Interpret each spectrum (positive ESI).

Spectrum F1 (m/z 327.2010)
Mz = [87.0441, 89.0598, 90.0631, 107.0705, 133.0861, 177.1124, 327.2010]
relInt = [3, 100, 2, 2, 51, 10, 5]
label = ["", "C4H9O2+", "", "", "C6H13O3+", "C8H17O4+", "C14H31O8+ precursor"]
Call: Composition C14H31O8+; not identified further. Likely class: Organooxygen compounds. Confidence 1.00. Eluted at 1.6 min.

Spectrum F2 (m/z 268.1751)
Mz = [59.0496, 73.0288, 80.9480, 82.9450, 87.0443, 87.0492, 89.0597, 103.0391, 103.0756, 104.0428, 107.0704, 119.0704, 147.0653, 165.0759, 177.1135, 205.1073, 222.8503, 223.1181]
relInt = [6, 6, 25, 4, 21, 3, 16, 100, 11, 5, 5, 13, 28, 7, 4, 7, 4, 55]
label = ["C3H7O+", "C3H5O2+", "", "", "C4H7O2+", "", "C4H9O2+", "C4H7O3+", "C5H11O2+", "", "C4H11O3+", "C5H11O3+", "C6H11O4+", "C6H13O5+", "", "C9H17O5+", "", "C9H19O6+"]
Call: Ion C11H26NO6+, likely [M+NH4]+ of C11H22O6; structure open. Confidence 0.96. Eluted at 1.1 min.

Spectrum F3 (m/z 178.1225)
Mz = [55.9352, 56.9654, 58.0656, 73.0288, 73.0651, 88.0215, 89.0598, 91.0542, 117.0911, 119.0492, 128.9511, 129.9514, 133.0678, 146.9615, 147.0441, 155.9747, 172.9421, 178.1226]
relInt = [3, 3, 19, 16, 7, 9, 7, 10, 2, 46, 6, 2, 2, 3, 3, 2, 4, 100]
label = ["", "", "C3H8N+", "", "C4H9O+", "", "", "C7H7+", "", "C8H7O+", "", "", "", "", "", "", "", "C11H16NO+ precursor"]
Call: Composition C11H16NO+; not identified further. Confidence 1.00. Eluted at 1.4 min.
Ranked candidates for C11H16NO [M]+: trimethyl(phenacyl)azanium, C[N+](C)(C)CC(=O)c1ccccc1 (40%); (2-formylphenyl)methyl-trimethylazanium, C[N+](C)(C)Cc1ccccc1C=O (14%); (3-formylphenyl)methyl-trimethylazanium, C[N+](C)(C)Cc1cccc(C=O)c1 (10%); (4-formylphenyl)methyl-trimethylazanium, C[N+](C)(C)Cc1ccc(C=O)cc1 (3%); none of these (33%)

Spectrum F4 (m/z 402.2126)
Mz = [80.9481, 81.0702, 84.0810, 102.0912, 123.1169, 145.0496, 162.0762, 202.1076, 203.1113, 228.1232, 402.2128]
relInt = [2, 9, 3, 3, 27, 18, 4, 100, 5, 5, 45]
label = ["", "C6H9+", "", "", "C9H15+", "C6H9O4+", "C6H12NO4+", "C9H16NO4+", "", "C11H18NO4+", "C19H32NO8+ precursor"]
Call: Ion C19H32NO8+, likely [M+H]+ of C19H31NO8; structure open. Likely class: Carboxylic acids and derivatives. Confidence 0.98. Eluted at 1.5 min.
Ranked candidates for C19H31NO8 [M+H]+: CC1(C)CC(OC(=O)CCC(=O)O)CC(C)(C)N1CCOC(=O)CCC(=O)O (in silico) (22%); none of these (78%)

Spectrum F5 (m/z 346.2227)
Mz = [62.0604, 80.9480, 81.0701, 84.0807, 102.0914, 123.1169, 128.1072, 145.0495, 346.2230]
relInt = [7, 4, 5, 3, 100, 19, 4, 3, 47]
label = ["C2H8NO+", "", "C6H9+", "", "C5H12NO+", "C9H15+", "C7H14NO+", "", "C17H32NO6+ precursor"]
Call: Ion C17H32NO6+, likely [M+H]+ of C17H31NO6; structure open. Confidence 0.99. Eluted at 1.2 min.
Ranked candidates for C17H31NO6 [M+H]+: CC1(C)CC(OC(=O)CCC(=O)OCCO)CC(C)(C)N1CCO (in silico) (16%); CC1(C)CC(OCCOC(=O)CCC(=O)O)CC(C)(C)N1CCO (in silico) (5%); none of these (79%)

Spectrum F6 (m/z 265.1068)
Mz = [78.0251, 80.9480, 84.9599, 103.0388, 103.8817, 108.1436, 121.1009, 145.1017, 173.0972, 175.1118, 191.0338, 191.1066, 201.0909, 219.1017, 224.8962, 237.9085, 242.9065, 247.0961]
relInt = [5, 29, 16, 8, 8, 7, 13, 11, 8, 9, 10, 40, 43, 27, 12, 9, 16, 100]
label = ["", "", "", "C4H7O3+", "", "", "C9H13+", "C11H13+", "C12H13O+", "C12H15O+", "C10H7O4+", "C12H15O2+", "C13H13O2+", "C13H15O3+", "", "", "", "C14H15O4+"]
Call: Composition C14H17O5+; not identified further. Confidence 0.99. Eluted at 1.3 min.

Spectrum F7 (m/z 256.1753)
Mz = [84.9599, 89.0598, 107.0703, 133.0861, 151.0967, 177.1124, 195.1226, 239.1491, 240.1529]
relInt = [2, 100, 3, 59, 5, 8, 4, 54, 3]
label = ["", "C4H9O2+", "", "C6H13O3+", "", "C8H17O4+", "", "", ""]
Call: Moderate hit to pentaethylene glycol, O(CCOCCO)CCOCCOCCO; C10H22O6 as [M+NH4]+. The formula is firmer than the structure. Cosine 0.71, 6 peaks. Eluted at 1.0 min.

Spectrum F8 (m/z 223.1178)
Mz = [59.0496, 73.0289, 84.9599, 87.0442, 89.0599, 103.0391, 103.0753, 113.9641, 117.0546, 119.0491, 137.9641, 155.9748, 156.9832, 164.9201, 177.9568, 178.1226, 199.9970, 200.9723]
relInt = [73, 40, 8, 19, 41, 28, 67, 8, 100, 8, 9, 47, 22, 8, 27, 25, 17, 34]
label = ["C3H7O+", "C3H5O2+", "", "C4H7O2+", "C4H9O2+", "C4H7O3+", "C5H11O2+", "", "C5H9O3+", "C8H7O+", "", "", "", "", "", "", "", ""]
Call: Ion C9H19O6+, likely [M+H]+ of C9H18O6; structure open. Confidence 0.99. Eluted at 1.4 min.

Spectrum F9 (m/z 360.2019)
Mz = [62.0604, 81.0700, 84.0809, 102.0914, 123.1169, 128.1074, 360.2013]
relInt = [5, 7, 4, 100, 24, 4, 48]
label = ["C2H8NO+", "C6H9+", "", "C5H12NO+", "C9H15+", "C7H14NO+", "C17H30NO7+ precursor"]
Call: Ion C17H30NO7+, likely [M+H]+ of C17H29NO7; structure open. Confidence 0.92. Eluted at 1.3 min.
Ranked candidates for C17H29NO7 [M+H]+: CC1(C)CC(OC(=O)CC(CC(=O)O)C(=O)O)CC(C)(C)N1CCO (in silico) (13%); none of these (87%)

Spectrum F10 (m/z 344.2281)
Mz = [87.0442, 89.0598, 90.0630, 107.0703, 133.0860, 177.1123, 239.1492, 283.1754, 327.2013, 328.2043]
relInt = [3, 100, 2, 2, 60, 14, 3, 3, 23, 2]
label = ["", "C4H9O2+", "", "", "C6H13O3+", "C8H17O4+", "", "", "C14H31O8+", ""]
Call: Best structure, with high confidence: heptaethylene glycol, OCCOCCOCCOCCOCCOCCOCCO (C14H30O8, [M+NH4]+). Confidence 0.96. Eluted at 1.6 min.
Ranked candidates for C14H30O8 [M+NH4]+: heptaethylene glycol, OCCOCCOCCOCCOCCOCCOCCO (96%); none of these (4%)

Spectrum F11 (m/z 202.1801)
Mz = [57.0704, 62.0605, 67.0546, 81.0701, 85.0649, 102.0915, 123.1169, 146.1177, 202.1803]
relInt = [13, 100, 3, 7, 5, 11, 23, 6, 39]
label = ["C4H9+", "C2H8NO+", "C5H7+", "C6H9+", "C5H9O+", "C5H12NO+", "C9H15+", "C7H16NO2+", "C11H24NO2+ precursor"]
Call: Tentative: 4-Hydroxy-1-(2-hydroxyethyl)-2,2,6,6-tetramethylpiperidine (C11H23NO2, [M+H]+), CC1(C)CC(O)CC(C)(C)N1CCO, or a close isomer. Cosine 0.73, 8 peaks. Eluted at 1.5 min.

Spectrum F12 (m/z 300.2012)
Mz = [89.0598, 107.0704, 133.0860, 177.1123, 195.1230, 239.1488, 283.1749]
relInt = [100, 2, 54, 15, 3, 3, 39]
label = ["C4H9O2+", "", "C6H13O3+", "", "", "", "C12H27O7+"]
Call: Best structure, with high confidence: Hexaethylene glycol, OCCOCCOCCOCCOCCOCCO (C12H26O7, [M+NH4]+). Confidence 0.95. Eluted at 1.4 min.
Ranked candidates for C12H26O7 [M+NH4]+: Hexaethylene glycol, OCCOCCOCCOCCOCCOCCO (95%); none of these (5%)

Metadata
Source given for the study: environmental samples
MS platform: Q Exactive
Study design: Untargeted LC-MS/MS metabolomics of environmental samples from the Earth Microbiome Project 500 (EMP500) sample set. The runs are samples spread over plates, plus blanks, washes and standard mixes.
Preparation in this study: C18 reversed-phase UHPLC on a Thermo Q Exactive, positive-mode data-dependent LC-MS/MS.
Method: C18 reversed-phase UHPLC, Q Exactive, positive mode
Study: EMP 500 Metabolomics
MassIVE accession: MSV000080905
